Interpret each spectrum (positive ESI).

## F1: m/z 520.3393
mz = 60.0814 ab = 90 ion = C3H10N+
mz = 86.0969 ab = 281 ion = C5H12N+
mz = 104.1073 ab = 773 ion = C5H14NO+
mz = 124.9999 ab = 105 ion = C2H6O4P+
mz = 184.0732 ab = 999 ion = C5H15NO4P+
mz = 502.3286 ab = 33
mz = 520.3396 ab = 39 ion = precursor
Call: [M+H]+ of LPC 18:2, C26H50NO7P (rule-based lipid annotation). The chain is known only by its carbons and double bonds. RT = 313 s

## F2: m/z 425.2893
mz = 67.0548 ab = 847 ion = C5H7+
mz = 69.0704 ab = 307 ion = C5H9+
mz = 81.0704 ab = 936 ion = C6H9+
mz = 83.0860 ab = 249 ion = C6H11+
mz = 93.0702 ab = 284 ion = C7H9+
mz = 95.0859 ab = 757 ion = C7H11+
mz = 97.0287 ab = 999 ion = C5H5O2+
mz = 99.0444 ab = 562 ion = C5H7O2+
mz = 109.1014 ab = 340 ion = C8H13+
mz = 127.0390 ab = 330 ion = C6H7O3+
Call: The ion is C24H41O6+. (p = 1.00). RT = 317 s

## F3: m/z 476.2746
mz = 57.0705 ab = 57
mz = 116.9027 ab = 54
mz = 120.9660 ab = 175
mz = 176.9924 ab = 50 ion = C3H7NaO5P+
mz = 195.0021 ab = 94
mz = 313.2737 ab = 350 ion = C19H37O3+
mz = 335.2549 ab = 59
mz = 415.2217 ab = 112 ion = C19H37NaO6P+ loss of C2H7NO
mz = 433.2323 ab = 999 ion = C19H39NaO7P+ loss of C2H5N
mz = 476.2738 ab = 74 ion = precursor
Call: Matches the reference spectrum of LPE 16:0: C21H44NO7P, ion [M+Na]+. Compound class: lysophosphatidylethanolamine. RT = 319 s

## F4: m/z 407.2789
mz = 67.0549 ab = 763 ion = C5H7+
mz = 69.0341 ab = 634 ion = C4H5O+
mz = 69.0704 ab = 448 ion = C5H9+
mz = 81.0340 ab = 921 ion = C5H5O+
mz = 81.0704 ab = 999 ion = C6H9+
mz = 93.0703 ab = 634 ion = C7H9+
mz = 95.0859 ab = 829 ion = C7H11+
mz = 109.1014 ab = 501 ion = C8H13+
mz = 131.0853 ab = 405 ion = C10H11+
mz = 133.1010 ab = 446 ion = C10H13+
Call: The ion is C24H39O5+. (p = 1.00). RT = 317 s

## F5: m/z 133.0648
mz = 53.0393 ab = 38
mz = 79.0547 ab = 218 ion = C6H7+ loss of C3H2O
mz = 79.0968 ab = 33
mz = 88.0219 ab = 810
mz = 91.0546 ab = 114 ion = C7H7+ loss of C2H2O
mz = 103.0546 ab = 98 ion = C8H7+ loss of CH2O
mz = 105.0701 ab = 999 ion = C8H9+ loss of CO
mz = 114.1494 ab = 34
mz = 123.0804 ab = 210
mz = 133.0648 ab = 845 ion = precursor
Call: The ion is C9H9O+. (p = 1.00). RT = 273 s

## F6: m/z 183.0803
mz = 57.0705 ab = 32
mz = 74.0970 ab = 129
mz = 95.0492 ab = 40 ion = C6H7O+ loss of C7H4
mz = 102.9485 ab = 32
mz = 105.0338 ab = 999 ion = C7H5O+ benzoyl
mz = 113.9639 ab = 47
mz = 132.9586 ab = 44
mz = 155.9744 ab = 111
mz = 177.9562 ab = 55
mz = 183.0801 ab = 151 ion = precursor
Call: Benzophenone, O=C(c1ccccc1)c1ccccc1; C13H10O, [M+H]+. No standard was run. Class: Benzene and substituted derivatives. (p = 0.94). RT = 280 s.
Possible structures for C13H10O [M+H]+ (probability): Benzophenone, O=C(c1ccccc1)c1ccccc1, p=94%; other, p=6%

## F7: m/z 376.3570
mz = 58.0658 ab = 686 ion = C3H8N+
mz = 60.0793 ab = 19
mz = 68.0635 ab = 18
mz = 72.0812 ab = 125 ion = C4H10N+
mz = 74.0968 ab = 49 ion = C4H12N+
mz = 91.0546 ab = 645 ion = C7H7+
mz = 152.8503 ab = 17
mz = 268.2998 ab = 58 ion = C18H38N+
mz = 284.2946 ab = 25
mz = 376.3571 ab = 999 ion = precursor
Call: Ion C25H46NO+, likely [M]+ of C25H46NO; structure open. Class: Benzene and substituted derivatives. (p = 0.93). RT = 298 s.
Possible structures for C25H46NO [M]+ (probability): C[N+](C)(CCCCCCCCCCCCCCCCO)Cc1ccccc1 (in silico), p=18%; other, p=82%

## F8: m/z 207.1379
mz = 67.0547 ab = 130 ion = C5H7+
mz = 79.0549 ab = 318 ion = C6H7+
mz = 81.0703 ab = 155 ion = C6H9+
mz = 91.0547 ab = 296 ion = C7H7+
mz = 93.0702 ab = 999 ion = C7H9+
mz = 105.0700 ab = 167 ion = C8H9+
mz = 147.1167 ab = 458 ion = C11H15+ loss of C2H4O2
mz = 171.1171 ab = 211 ion = C13H15+ loss of 2 H2O
mz = 179.0596 ab = 246
mz = 207.1384 ab = 206 ion = precursor
Call: The ion is C13H19O2+. (p = 1.00). RT = 253 s

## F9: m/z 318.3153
mz = 91.0546 ab = 999 ion = C7H7+
mz = 226.2529 ab = 143 ion = C15H32N+ loss of C7H8
mz = 318.3152 ab = 636 ion = precursor
Call: The ion is C22H40N+. Class: Benzene and substituted derivatives. (p = 1.00). RT = 303 s.
Possible structures for C22H40N [M]+ (probability): Benzalkonium, CCCCCCCCCCCCC[N+](C)(C)Cc1ccccc1, p=30%; other, p=70%

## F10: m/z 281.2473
mz = 55.0550 ab = 374 ion = C4H7+
mz = 57.0706 ab = 742 ion = C4H9+
mz = 69.0704 ab = 999 ion = C5H9+
mz = 71.0861 ab = 352 ion = C5H11+
mz = 81.0703 ab = 608 ion = C6H9+
mz = 83.0860 ab = 725 ion = C6H11+
mz = 95.0858 ab = 654 ion = C7H11+
mz = 97.1015 ab = 460 ion = C7H13+
mz = 133.0648 ab = 722
mz = 266.9989 ab = 383
Call: The ion is C18H33O2+. (p = 1.00). RT = 309 s

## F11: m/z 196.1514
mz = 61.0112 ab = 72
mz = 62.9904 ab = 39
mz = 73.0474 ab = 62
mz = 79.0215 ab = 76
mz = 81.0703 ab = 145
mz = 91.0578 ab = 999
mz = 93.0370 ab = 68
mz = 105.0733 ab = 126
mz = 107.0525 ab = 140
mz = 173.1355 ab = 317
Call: No confident match or formula. RT = 304 s

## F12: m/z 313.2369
mz = 67.0548 ab = 397 ion = C5H7+
mz = 69.0704 ab = 319 ion = C5H9+
mz = 71.0496 ab = 330 ion = C4H7O+
mz = 79.0547 ab = 259 ion = C6H7+
mz = 81.0704 ab = 555 ion = C6H9+
mz = 93.0704 ab = 349 ion = C7H9+
mz = 95.0859 ab = 999 ion = C7H11+
mz = 107.0858 ab = 374 ion = C8H11+
mz = 121.1011 ab = 359 ion = C9H13+
mz = 173.1324 ab = 336
Call: The ion is C18H33O4+. (p = 1.00). RT = 276 s

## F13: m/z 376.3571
mz = 58.0658 ab = 257 ion = C3H8N+
mz = 77.9792 ab = 28
mz = 91.0546 ab = 821 ion = C7H7+
mz = 117.0404 ab = 31
mz = 223.8964 ab = 79
mz = 252.8528 ab = 33
mz = 284.2945 ab = 416 ion = C18H38NO+ loss of C7H8
mz = 376.3570 ab = 999 ion = precursor
Call: Ion C25H46NO+, likely [M]+ of C25H46NO; structure open. Class: Benzene and substituted derivatives. (p = 0.97). RT = 259 s.
Possible structures for C25H46NO [M]+ (probability): C[N+](C)(CCCCCCCCCCCCCCCCO)Cc1ccccc1 (in silico), p=18%; other, p=82%

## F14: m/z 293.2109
mz = 55.0549 ab = 174 ion = C4H7+
mz = 67.0550 ab = 194 ion = C5H7+
mz = 81.0703 ab = 257 ion = C6H9+
mz = 95.0495 ab = 999 ion = C6H7O+
mz = 95.0859 ab = 248 ion = C7H11+
mz = 149.0962 ab = 191 ion = C10H13O+
mz = 151.1118 ab = 182 ion = C10H15O+
mz = 163.1114 ab = 297 ion = C11H15O+
mz = 223.1332 ab = 284 ion = C13H19O3+ loss of C5H10
mz = 293.2106 ab = 264 ion = precursor
Call: The ion is C18H29O3+. (p = 1.00). RT = 316 s

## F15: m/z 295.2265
mz = 67.0549 ab = 958 ion = C5H7+
mz = 69.0705 ab = 548 ion = C5H9+
mz = 79.0546 ab = 309 ion = C6H7+
mz = 81.0703 ab = 999 ion = C6H9+
mz = 83.0859 ab = 323 ion = C6H11+
mz = 93.0702 ab = 416 ion = C7H9+
mz = 95.0860 ab = 746 ion = C7H11+
mz = 107.0857 ab = 364 ion = C8H11+
mz = 277.2158 ab = 502 ion = C18H29O2+ loss of H2O
mz = 295.2285 ab = 417 ion = precursor
Call: The ion is C18H31O3+. (p = 1.00). RT = 299 s

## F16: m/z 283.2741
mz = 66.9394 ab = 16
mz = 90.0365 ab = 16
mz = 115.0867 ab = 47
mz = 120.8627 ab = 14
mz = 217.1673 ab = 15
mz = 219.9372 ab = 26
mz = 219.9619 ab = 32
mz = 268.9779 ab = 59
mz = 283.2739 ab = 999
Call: Not annotated. RT = 254 s

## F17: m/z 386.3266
mz = 53.0561 ab = 64
mz = 57.0707 ab = 151 ion = C4H9+
mz = 74.0970 ab = 999 ion = C4H12N+
mz = 130.9368 ab = 65
mz = 223.7410 ab = 114
Call: The ion is C22H44NO4+. (p = 0.92). RT = 303 s

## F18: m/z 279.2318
mz = 57.0705 ab = 326 ion = C4H9+
mz = 67.0548 ab = 887 ion = C5H7+
mz = 69.0704 ab = 214 ion = C5H9+
mz = 81.0704 ab = 999 ion = C6H9+
mz = 85.1016 ab = 266 ion = C6H13+
mz = 95.0859 ab = 914 ion = C7H11+
mz = 107.0859 ab = 213 ion = C8H11+
mz = 109.1014 ab = 414 ion = C8H13+
mz = 113.0962 ab = 309 ion = C7H13O+
mz = 279.2306 ab = 321 ion = precursor
Call: The ion is C18H31O2+. Class: Fatty Acyls. (p = 1.00). RT = 264 s

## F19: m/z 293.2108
mz = 55.0549 ab = 427 ion = C4H7+
mz = 67.0548 ab = 439 ion = C5H7+
mz = 79.0548 ab = 479 ion = C6H7+
mz = 81.0704 ab = 522 ion = C6H9+
mz = 93.0704 ab = 645 ion = C7H9+
mz = 95.0495 ab = 479 ion = C6H7O+
mz = 107.0494 ab = 453 ion = C7H7O+
mz = 107.0859 ab = 628 ion = C8H11+
mz = 149.0962 ab = 592 ion = C10H13O+
mz = 275.2004 ab = 999 ion = C18H27O2+ loss of H2O
Call: Ion C18H29O3+, likely [M+H]+ of C18H28O3; structure open. (p = 0.80). RT = 273 s

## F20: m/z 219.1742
mz = 57.0705 ab = 39 ion = C4H9+
mz = 69.0340 ab = 32 ion = C4H5O+
mz = 119.0853 ab = 41 ion = C9H11+
mz = 121.1004 ab = 34
mz = 141.0010 ab = 36
mz = 161.1318 ab = 33 ion = C12H17+ loss of C3H6O
mz = 163.1121 ab = 41 ion = C11H15O+ loss of C4H8
mz = 201.1627 ab = 37
mz = 203.1431 ab = 223 ion = C14H19O+ loss of CH4
mz = 219.1743 ab = 999 ion = precursor
Call: The ion is C15H23O+. (p = 0.99). RT = 279 s

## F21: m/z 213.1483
mz = 55.0548 ab = 109 ion = C4H7+
mz = 95.0859 ab = 115 ion = C7H11+
mz = 107.0858 ab = 164 ion = C8H11+
mz = 111.0442 ab = 999 ion = C6H7O2+
mz = 125.0597 ab = 229 ion = C7H9O2+ loss of C5H12O
mz = 135.0806 ab = 136 ion = C9H11O+ loss of C3H10O2
mz = 135.1168 ab = 217 ion = C10H15+ loss of C2H6O3
mz = 145.1010 ab = 213 ion = C11H13+ loss of CH8O3
mz = 163.1116 ab = 227 ion = C11H15O+ loss of CH6O2
mz = 181.1222 ab = 402 ion = C11H17O2+ loss of CH4O
Call: The ion is C12H21O3+. (p = 1.00). RT = 295 s

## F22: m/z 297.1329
mz = 67.0546 ab = 24
mz = 69.0341 ab = 35
mz = 81.0703 ab = 23
mz = 91.0577 ab = 31
mz = 105.0701 ab = 22
mz = 107.0861 ab = 36
mz = 133.0648 ab = 999 ion = C9H9O+
mz = 220.9355 ab = 28
mz = 266.9982 ab = 41
mz = 283.0303 ab = 107
Call: Ion C15H21O6+, likely [M+H]+ of C15H20O6; structure open. Class: Benzene and substituted derivatives. (p = 0.92). RT = 288 s

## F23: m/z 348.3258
mz = 58.0658 ab = 380 ion = C3H8N+
mz = 91.0546 ab = 27
mz = 107.0494 ab = 850 ion = C7H7O+
mz = 240.2683 ab = 363 ion = C16H34N+
mz = 242.2834 ab = 103
mz = 348.3257 ab = 999 ion = precursor
Call: The ion is C23H42NO+. (p = 0.99). RT = 291 s.
Possible structures for C23H42NO [M]+ (probability): CCCCCCCCCCCCCC[N+](C)(C)Cc1cccc(O)c1 (in silico), p=8%; CCCCCCCCCCCCCC[N+](C)(C)C(O)c1ccccc1 (in silico), p=4%; other, p=88%

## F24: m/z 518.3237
mz = 60.0814 ab = 89 ion = C3H10N+
mz = 86.0968 ab = 259 ion = C5H12N+
mz = 104.1072 ab = 758 ion = C5H14NO+
mz = 124.9999 ab = 101 ion = C2H6O4P+
mz = 184.0731 ab = 999 ion = C5H15NO4P+
mz = 500.3119 ab = 27
mz = 518.3224 ab = 38 ion = precursor
Call: Level 3: LPC 18:3 | C26H48NO7P | [M+H]+. RT = 298 s

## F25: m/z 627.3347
mz = 185.0419 ab = 161 ion = C6H10NaO5+
mz = 203.0525 ab = 301 ion = C6H12NaO6+
mz = 447.2715 ab = 272 ion = C24H40NaO6+
mz = 465.2818 ab = 999 ion = C24H42NaO7+
mz = 627.3342 ab = 575 ion = precursor
Call: Ion C30H52NaO12+, likely [M+Na]+ of C30H52O12; structure open. (p = 0.96). RT = 317 s.
Possible structures for C30H52O12 [M+Na]+ (probability): CCCCCC=CCC=CCCCCCCCC(=O)OCC1(OC2OC(CO)C(O)C(O)C2O)OC(CO)C(O)C1O, p=17%; CCCCCC=CCC=CCCCCCCCC(=O)OCC1OC(CO)(OC2OC(CO)C(O)C(O)C2O)C(O)C1O, p=5%; CCCCCC=CCC=CCCCCCCCC(=O)C1(O)C(O)C(CO)OC(OC2(CO)OC(CO)C(O)C2O)C1O, p=4%; CCCCCC=CCC=CCCCCCCCC(=O)OCC1OC(OC2(CO)OC(CO)C(O)C2O)C(O)C(O)C1O, p=4%; CCCCCC=CCC=CCCCCCCCC(=O)OC1C(O)C(CO)OC1(CO)OC1OC(CO)C(O)C(O)C1O, p=3%; other, p=67%

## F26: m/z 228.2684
mz = 56.0076 ab = 34
mz = 57.0705 ab = 174 ion = C4H9+
mz = 71.0860 ab = 112 ion = C5H11+
mz = 72.0445 ab = 31
mz = 85.1015 ab = 41 ion = C6H13+
mz = 228.2684 ab = 999 ion = precursor
Call: The ion is C15H34N+. Class: Organonitrogen compounds. (p = 1.00). RT = 276 s

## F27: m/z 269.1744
mz = 57.0706 ab = 136 ion = C4H9+
mz = 73.0652 ab = 96 ion = C4H9O+
mz = 109.1013 ab = 300 ion = C8H13+
mz = 135.0806 ab = 153 ion = C9H11O+
mz = 137.0963 ab = 151 ion = C9H13O+
mz = 139.0754 ab = 186 ion = C8H11O2+
mz = 149.1320 ab = 212 ion = C11H17+
mz = 151.1477 ab = 132 ion = C11H19+
mz = 167.1433 ab = 158 ion = C11H19O+
mz = 195.1378 ab = 999 ion = C12H19O2+ loss of C3H6O2
Call: Ion C15H25O4+, likely [M+H]+ of C15H24O4; structure open. (p = 0.90). RT = 295 s

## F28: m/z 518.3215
mz = 57.0704 ab = 34
mz = 60.0813 ab = 21
mz = 71.0859 ab = 23
mz = 86.0969 ab = 224 ion = C5H12N+
mz = 104.1073 ab = 999 ion = C5H14NO+
mz = 146.9817 ab = 223 ion = C2H5NaO4P+
mz = 218.8404 ab = 54
mz = 313.2736 ab = 109 ion = C19H37O3+
mz = 459.2475 ab = 628
mz = 518.3187 ab = 35 ion = precursor
Call: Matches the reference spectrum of LPC 16:0: C24H50NO7P, ion [M+Na]+. Class: lysophosphatidylcholine. RT = 318 s

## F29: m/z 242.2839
mz = 57.0706 ab = 408 ion = C4H9+
mz = 71.0861 ab = 332 ion = C5H11+
mz = 85.1014 ab = 157 ion = C6H13+
mz = 94.0733 ab = 41
mz = 230.7698 ab = 51
mz = 242.2841 ab = 999 ion = precursor
Call: The ion is C16H36N+. Class: Organonitrogen compounds. (p = 1.00). RT = 310 s

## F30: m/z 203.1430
mz = 69.0706 ab = 401 ion = C5H9+
mz = 105.0702 ab = 180 ion = C8H9+ loss of C6H10O
mz = 119.0858 ab = 277 ion = C9H11+ loss of C5H8O
mz = 133.1010 ab = 178 ion = C10H13+ loss of C4H6O
mz = 145.1010 ab = 193 ion = C11H13+ loss of C3H6O
mz = 157.1015 ab = 362 ion = C12H13+ loss of C2H6O
mz = 159.1168 ab = 191 ion = C12H15+ loss of C2H4O
mz = 170.1093 ab = 187 ion = C13H14+•
mz = 185.1324 ab = 259 ion = C14H17+ loss of H2O
mz = 203.1434 ab = 999 ion = precursor
Call: The ion is C14H19O+. Possibly formed in the source. (p = 1.00). RT = 308 s

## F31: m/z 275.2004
mz = 81.0704 ab = 206 ion = C6H9+
mz = 91.0545 ab = 256 ion = C7H7+
mz = 95.0861 ab = 150 ion = C7H11+
mz = 105.0703 ab = 505 ion = C8H9+
mz = 119.0856 ab = 440 ion = C9H11+
mz = 133.1009 ab = 488 ion = C10H13+
mz = 145.1012 ab = 146 ion = C11H13+
mz = 147.1164 ab = 460 ion = C11H15+
mz = 159.1168 ab = 219 ion = C12H15+
mz = 275.2002 ab = 999 ion = precursor
Call: The ion is C18H27O2+. Class: Fatty Acyls. (p = 1.00). RT = 269 s

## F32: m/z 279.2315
mz = 67.0548 ab = 774 ion = C5H7+
mz = 71.0861 ab = 341 ion = C5H11+
mz = 81.0704 ab = 999 ion = C6H9+
mz = 85.1017 ab = 394 ion = C6H13+
mz = 95.0859 ab = 810 ion = C7H11+
mz = 99.0808 ab = 283 ion = C6H11O+
mz = 109.1014 ab = 316 ion = C8H13+
mz = 113.0963 ab = 380 ion = C7H13O+
mz = 133.1012 ab = 184 ion = C10H13+
mz = 279.2316 ab = 407 ion = precursor
Call: The ion is C18H31O2+. Class: Fatty Acyls. (p = 1.00). RT = 293 s

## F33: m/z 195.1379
mz = 57.0705 ab = 991 ion = C4H9+
mz = 95.0858 ab = 419 ion = C7H11+
mz = 107.0861 ab = 193 ion = C8H11+ loss of C4H8O2
mz = 109.1015 ab = 999 ion = C8H13+ loss of C4H6O2
mz = 111.0807 ab = 542 ion = C7H11O+ loss of C5H8O
mz = 125.0962 ab = 318 ion = C8H13O+ loss of C4H6O
mz = 139.0752 ab = 263 ion = C8H11O2+ loss of C4H8
mz = 149.1324 ab = 590 ion = C11H17+ loss of CH2O2
mz = 167.1431 ab = 461 ion = C11H19O+ loss of CO
mz = 195.1380 ab = 250 ion = precursor
Call: The ion is C12H19O2+. (p = 1.00). RT = 268 s

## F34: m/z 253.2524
mz = 57.0705 ab = 999 ion = C4H9+
mz = 71.0861 ab = 830 ion = C5H11+
mz = 81.0704 ab = 556 ion = C6H9+
mz = 83.0858 ab = 191 ion = C6H11+
mz = 85.1014 ab = 185 ion = C6H13+
mz = 95.0861 ab = 438 ion = C7H11+
mz = 109.1013 ab = 197 ion = C8H13+
mz = 123.1170 ab = 211 ion = C9H15+
mz = 141.0542 ab = 208
mz = 197.1178 ab = 299
Call: The ion is C17H33O+. Class: Fatty Acyls. (p = 1.00). RT = 314 s

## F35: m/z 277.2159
mz = 67.0548 ab = 396 ion = C5H7+
mz = 79.0547 ab = 575 ion = C6H7+
mz = 81.0704 ab = 592 ion = C6H9+
mz = 93.0703 ab = 999 ion = C7H9+
mz = 95.0859 ab = 540 ion = C7H11+
mz = 107.0858 ab = 739 ion = C8H11+
mz = 121.1013 ab = 838 ion = C9H13+
mz = 135.1168 ab = 723 ion = C10H15+
mz = 149.1324 ab = 459 ion = C11H17+
mz = 277.2159 ab = 728 ion = precursor
Call: The ion is C18H29O2+. (p = 1.00). RT = 274 s

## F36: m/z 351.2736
mz = 57.0705 ab = 294 ion = C4H9+
mz = 58.9725 ab = 61
mz = 71.0860 ab = 276 ion = C5H11+
mz = 72.0812 ab = 136
mz = 89.0602 ab = 999 ion = C4H9O2+
mz = 133.0855 ab = 274 ion = C6H13O3+
mz = 135.1481 ab = 57
mz = 216.8308 ab = 61
mz = 281.1420 ab = 72
mz = 334.3087 ab = 87
Call: Ion C18H39O6+, likely [M+H]+ of C18H38O6; structure open. Class: Organooxygen compounds. (p = 0.94). RT = 277 s.
Possible structures for C18H38O6 [M+H]+ (probability): 3,6,9,12,15-Pentaoxatricosan-1-ol, CCCCCCCCOCCOCCOCCOCCOCCO, p=46%; other, p=54%

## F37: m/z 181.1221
mz = 55.0549 ab = 303 ion = C4H7+
mz = 93.0702 ab = 199 ion = C7H9+ loss of C4H8O2
mz = 95.0858 ab = 167 ion = C7H11+ loss of C4H6O2
mz = 107.0857 ab = 282 ion = C8H11+ loss of C3H6O2
mz = 111.0442 ab = 999 ion = C6H7O2+ loss of C5H10
mz = 125.0597 ab = 407 ion = C7H9O2+ loss of C4H8
mz = 135.0804 ab = 227 ion = C9H11O+ loss of C2H6O
mz = 135.1166 ab = 216 ion = C10H15+ loss of CH2O2
mz = 145.1010 ab = 233 ion = C11H13+ loss of 2 H2O
mz = 181.1219 ab = 312 ion = precursor
Call: The ion is C11H17O2+. (p = 1.00). RT = 294 s

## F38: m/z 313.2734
mz = 57.0342 ab = 305 ion = C3H5O+
mz = 57.0706 ab = 999 ion = C4H9+
mz = 69.0705 ab = 219 ion = C5H9+
mz = 71.0861 ab = 744 ion = C5H11+
mz = 81.0704 ab = 306 ion = C6H9+
mz = 83.0861 ab = 239 ion = C6H11+
mz = 85.1016 ab = 308 ion = C6H13+
mz = 95.0859 ab = 365 ion = C7H11+
mz = 219.7590 ab = 237
mz = 313.2728 ab = 654 ion = precursor
Call: The ion is C19H37O3+. Class: Glycerolipids. Possibly formed in the source. (p = 1.00). RT = 316 s

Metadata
Mass spectrometer: Q Exactive HF
Run type: medium control
Title: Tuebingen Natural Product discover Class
Tags: Natural compounds, Streptomyces
